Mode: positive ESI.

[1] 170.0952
65.0386 <3> = C5H5+ (loss of C7H7N)
66.0475 <3>
81.0735 <2>
83.0662 <1>
92.0502 <11> = C6H6N+ (loss of C6H6)
93.0572 <26> = C6H7N+•
124.0778 <3>
126.0590 <1>
128.0514 <2>
128.0653 <1>
128.1052 <2>
152.0606 <6> = C12H8+•
153.0511 <1>
153.0788 <1>
153.0894 <2>
154.0639 <4> = C11H8N+ (loss of CH4)
168.0815 <1>
170.0956 <100> = C12H12N+ precursor
Call: Ion formula C12H12N+; adduct and structure open. Class: Benzene and substituted derivatives. Estimated probability 1.00. Retention 0.3 min.

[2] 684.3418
155.0704 <7> = C8H11O3+
173.0811 <3> = C8H13O4+
217.1044 <8>
221.0823 <3>
268.9937 <3>
270.0047 <3>
325.1151 <3>
341.0250 <4>
345.1518 <3> = C16H25O8+
355.0724 <5>
389.1848 <9>
400.9873 <3>
429.0852 <7> = C14H21O15+
433.2063 <32> = C20H33O10+
520.2659 <3>
561.2484 <5>
602.2808 <6> = C28H44NO13+ (loss of C2H10O3)
605.2758 <7> = C28H45O14+ (loss of C2H9NO2)
624.2477 <4>
649.3052 <34> = C30H49O15+ (loss of H2O + NH3)
667.3039 <5>
684.3382 <100> = C30H54NO16+ precursor
Call: Ion C30H54NO16+, likely [M+NH4]+ of C30H50O16; structure open. Class: Carboxylic acids and derivatives. Estimated probability 0.91. Retention 0.4 min.
Possible structures for C30H50O16 [M+NH4]+ (probability): O=C(O)CCCCC(=O)OCCOCCOC(=O)CCCCC(=O)OCCOCCOC(=O)CCCCC(=O)OCCOCCO (in silico), p=0.20 | something else, p=0.80

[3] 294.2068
57.0722 <4>
131.9568 <4>
133.1007 <5> = C10H13+ (loss of C7H15NO3)
157.0523 <4>
161.0962 <85> = C11H13O+ (loss of C6H15NO2)
165.0543 <9> = C9H9O3+ (loss of C8H19N)
175.1100 <12>
179.1074 <10> = C11H15O2+ (loss of C6H13NO)
193.1190 <5>
203.1048 <43>
210.1243 <4>
221.1167 <90> = C13H17O3+ (loss of C4H11N)
234.0695 <4>
235.1668 <7>
238.1437 <7> = C13H20NO3+ (loss of C4H8)
252.1308 <4>
252.1692 <5>
277.1341 <5>
277.1803 <40> = C17H25O3+ (loss of NH3)
277.2169 <9>
277.2397 <5>
294.2068 <100> = C17H28NO3+ precursor
Call: Ion formula C17H28NO3+; adduct and structure open. Estimated probability 1.00. Retention 0.9 min.

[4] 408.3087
81.0201 <12>
149.0224 <100> = C8H5O3+
150.0905 <7> = C9H12NO+
155.0062 <5>
164.1020 <7>
167.0317 <22>
195.1227 <7>
206.1481 <7>
220.1668 <12>
221.1749 <60> = C11H25O4+ (loss of C13H17N)
222.1772 <7>
248.1609 <6>
250.1786 <86> = C15H24NO2+ (loss of C9H18O2)
266.1744 <30> = C15H24NO3+ (loss of C9H18O)
279.1566 <17> = C16H23O4+ (loss of C8H19N)
362.3065 <27> = C23H40NO2+ (loss of CH2O2)
367.2786 <6>
367.2909 <6>
391.2849 <83> = C24H39O4+ (loss of NH3)
391.3484 <6>
406.2912 <21>
408.3085 <92> = C24H42NO4+ precursor
Call: Ion formula C24H42NO4+; adduct and structure open. Class: Benzene and substituted derivatives. Estimated probability 0.99. Retention 3.1 min.

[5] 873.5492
327.2882 <11> = C20H39O3+
613.5198 <100> = C40H69O4+
873.5503 <29> = C46H82O13P+ precursor
Call: [M+H]+ of PI 37:4, C46H81O13P. Estimated probability 1.00. Retention 5.5 min.

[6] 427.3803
121.1017 <8> = C9H13+
139.1122 <17> = C9H15O+
185.1164 <100> = C10H17O3+
203.1287 <6>
297.2415 <10>
315.2520 <17>
427.3781 <77> = C26H51O4+ precursor
Call: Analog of Bis(2-ethylhexyl) nonanedioate (CCCCC(CC)COC(=O)CCCCCCCC(=O)OCC(CC)CCCC); mass difference +14.0157, +CH2. That gives C26H50O4 ([M+H]+). Treat the relationship as a lead only. Retention 5.7 min.

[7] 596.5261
165.1279 <6> = C11H17O+
193.1245 <3>
249.1793 <4>
277.1775 <15> = C17H25O3+
463.4235 <15>
519.4786 <100> = C34H63O3+ (loss of C2H7NO2)
529.4612 <11> = C35H61O3+ (loss of CH9NO2)
547.4703 <77> = C35H63O4+ (loss of CH7NO)
579.5004 <72> = C36H67O5+ (loss of NH3)
596.5281 <91> = C36H70NO5+ precursor
Call: Ion formula probably C36H70NO5+. Estimated probability 0.62. Retention 7.3 min.

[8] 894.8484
579.5352 <35> = C37H71O4+
607.5655 <72> = C39H75O4+
894.8492 <100> = C56H112NO6+ precursor
Call: Ion C56H112NO6+, likely [M+NH4]+ of C56H108O6; structure open. Class: Glycerolipids. Estimated probability 0.99. Retention 11.2 min.

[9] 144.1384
60.0475 <56>
102.0920 <100> = C5H12NO+ (loss of C3H6)
144.1387 <28> = C8H18NO+ precursor
Call: Ion C8H18NO+, likely [M+H]+ of C8H17NO; structure open. Estimated probability 0.91. Retention 15.4 min.
Possible structures for C8H17NO [M+H]+ (probability): N,N-di(propan-2-yl)acetamide, CC(=O)N(C(C)C)C(C)C, p=0.22 | something else, p=0.78

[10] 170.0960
55.0548 <1> = C4H7+ (loss of C8H5N)
65.0394 <5> = C5H5+ (loss of C7H7N)
66.0530 <3>
68.0519 <1>
85.0433 <1>
92.0478 <6>
92.0626 <2>
93.0578 <26> = C6H7N+•
111.0927 <9>
124.1114 <3>
128.0443 <4>
128.0601 <1>
152.0620 <10> = C12H8+•
153.0731 <3>
153.0812 <2>
168.0809 <2>
170.0964 <100> = C12H12N+ precursor
Call: Ion formula C12H12N+; adduct and structure open. Class: Benzene and substituted derivatives. Estimated probability 1.00. Retention 18.4 min.

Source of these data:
Organism listed for the study: Homo sapiens
Project: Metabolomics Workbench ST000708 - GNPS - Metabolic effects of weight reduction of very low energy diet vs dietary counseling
